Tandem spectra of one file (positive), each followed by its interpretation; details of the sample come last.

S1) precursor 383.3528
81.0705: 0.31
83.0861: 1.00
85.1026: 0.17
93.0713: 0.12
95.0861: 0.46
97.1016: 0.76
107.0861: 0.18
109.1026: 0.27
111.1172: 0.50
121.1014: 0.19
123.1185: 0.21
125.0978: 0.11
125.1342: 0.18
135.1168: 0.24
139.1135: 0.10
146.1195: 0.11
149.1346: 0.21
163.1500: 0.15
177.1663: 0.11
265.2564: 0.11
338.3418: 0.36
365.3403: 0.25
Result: Composition C24H47O3+; not identified further. Likely class: Fatty Acyls. Confidence 0.97. Retention 354 s.
Assigned peaks: 81.0705 = C6H9+ | 83.0861 = C6H11+ | 95.0861 = C7H11+ | 97.1016 = C7H13+ | 107.0861 = C8H11+ | 111.1172 = C8H15+ | 135.1168 = C10H15+

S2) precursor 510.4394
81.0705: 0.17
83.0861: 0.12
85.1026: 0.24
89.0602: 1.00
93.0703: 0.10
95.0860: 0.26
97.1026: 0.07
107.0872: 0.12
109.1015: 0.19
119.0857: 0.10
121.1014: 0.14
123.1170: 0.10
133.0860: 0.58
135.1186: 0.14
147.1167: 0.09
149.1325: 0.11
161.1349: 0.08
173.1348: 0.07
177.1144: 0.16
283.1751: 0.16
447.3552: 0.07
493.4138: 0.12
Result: Likely formula C27H56O7 ([M+NH4]+, ion C27H60NO7+). Likely class: Organooxygen compounds. Confidence 0.96. Retention 350 s.
Structure candidates for C27H56O7 [M+NH4]+, most likely first: CCCCCCCCCCCCCCCOCCOCCOCCOCCOCCOCCO, p=0.52 | something else, p=0.48
Assigned peaks: 81.0705 = C6H9+ | 83.0861 = C6H11+ | 93.0703 = C7H9+ | 95.0860 = C7H11+ | 109.1015 = C8H13+ | 119.0857 = C9H11+ | 123.1170 = C9H15+ | 147.1167 = C11H15+ | 149.1325 = C11H17+ | 283.1751 = C12H27O7+

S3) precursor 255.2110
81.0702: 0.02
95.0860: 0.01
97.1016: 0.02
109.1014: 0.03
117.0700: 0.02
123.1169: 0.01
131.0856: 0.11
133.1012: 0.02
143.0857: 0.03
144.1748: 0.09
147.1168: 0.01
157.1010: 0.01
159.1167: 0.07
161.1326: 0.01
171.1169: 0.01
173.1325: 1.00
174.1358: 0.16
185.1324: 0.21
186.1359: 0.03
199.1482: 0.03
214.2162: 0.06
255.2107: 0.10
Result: Composition C19H27+; not identified further. Confidence 1.00. Retention 355 s.
Structure candidates, most likely first: C=C1CCCC2(C)c3ccc(C(C)C)cc3CCC12 as [M+H]+, p=0.30 | 18-Norabieta-8,11,13-trien-4-ol, CC(C)c1ccc2c(c1)CCC1C(C)(O)CCCC21C as [M+H-H2O]+, p=0.28 | C=C1CCC(C)C2c3ccc(C(C)C)cc3CCC12 as [M+H]+, p=0.06 | CC1=CCC2(C)c3ccc(C(C)C)cc3CCC2C1 as [M+H]+, p=0.05 | something else, p=0.31
Assigned peaks: 131.0856 = C10H11+ (loss of C9H16) | 159.1167 = C12H15+ (loss of C7H12) | 173.1325 = C13H17+ (loss of C6H10) | 185.1324 = C14H17+ (loss of C5H10) | 255.2107 = precursor

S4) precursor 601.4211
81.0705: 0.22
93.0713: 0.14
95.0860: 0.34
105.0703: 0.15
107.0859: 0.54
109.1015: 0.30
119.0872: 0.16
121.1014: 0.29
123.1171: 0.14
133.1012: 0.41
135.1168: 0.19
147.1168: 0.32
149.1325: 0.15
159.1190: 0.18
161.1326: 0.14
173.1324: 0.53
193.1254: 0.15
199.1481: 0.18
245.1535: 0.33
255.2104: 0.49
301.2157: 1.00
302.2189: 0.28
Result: Composition C40H57O4+; not identified further. Confidence 0.96. Retention 353 s.
Assigned peaks: 81.0705 = C6H9+ | 95.0860 = C7H11+ | 105.0703 = C8H9+ | 107.0859 = C8H11+ | 109.1015 = C8H13+ | 123.1171 = C9H15+ | 133.1012 = C10H13+ | 135.1168 = C10H15+ | 147.1168 = C11H15+ | 149.1325 = C11H17+ | 161.1326 = C12H17+ | 173.1324 = C13H17+ | 199.1481 = C15H19+ | 245.1535 = C16H21O2+ | 255.2104 = C19H27+ | 301.2157 = C20H29O2+

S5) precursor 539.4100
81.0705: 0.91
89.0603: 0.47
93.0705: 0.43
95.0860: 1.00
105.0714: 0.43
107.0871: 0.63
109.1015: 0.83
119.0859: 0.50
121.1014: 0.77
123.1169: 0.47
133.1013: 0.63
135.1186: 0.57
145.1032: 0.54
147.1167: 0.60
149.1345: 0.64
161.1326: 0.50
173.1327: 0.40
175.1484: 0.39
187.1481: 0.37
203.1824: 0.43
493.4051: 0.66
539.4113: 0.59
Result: Level 3: related to the [M+H-H2O]+ ion of Asiatic Acid, CC1CCC2(C(=O)O)CCC3(C)C(=CCC4C5(C)CC(O)C(O)C(C)(CO)C5CCC43C)C2C1C, with +C5H8 (+68.0626 Da). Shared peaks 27, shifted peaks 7. Ion formula C35H55O4+. The scaffold is a hypothesis. Retention 353 s.
Assigned peaks: 81.0705 = C6H9+ | 93.0705 = C7H9+ | 95.0860 = C7H11+ | 109.1015 = C8H13+ | 119.0859 = C9H11+ | 123.1169 = C9H15+ | 133.1013 = C10H13+ | 147.1167 = C11H15+ | 161.1326 = C12H17+ | 173.1327 = C13H17+ | 175.1484 = C13H19+ | 187.1481 = C14H19+ | 493.4051 = C34H53O2+ (loss of CH2O2) | 539.4113 = precursor

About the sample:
Study organism: Homo sapiens
Acquired on: Q Exactive
Study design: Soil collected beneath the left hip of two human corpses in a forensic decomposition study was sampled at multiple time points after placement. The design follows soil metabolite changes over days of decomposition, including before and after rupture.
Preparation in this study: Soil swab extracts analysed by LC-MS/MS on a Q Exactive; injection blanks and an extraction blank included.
Health: post rupture
Material: soil beneath corpse left hip
Setting: pine forest
Time: 8 days since placement
Treatment: corpse decomposition
Title: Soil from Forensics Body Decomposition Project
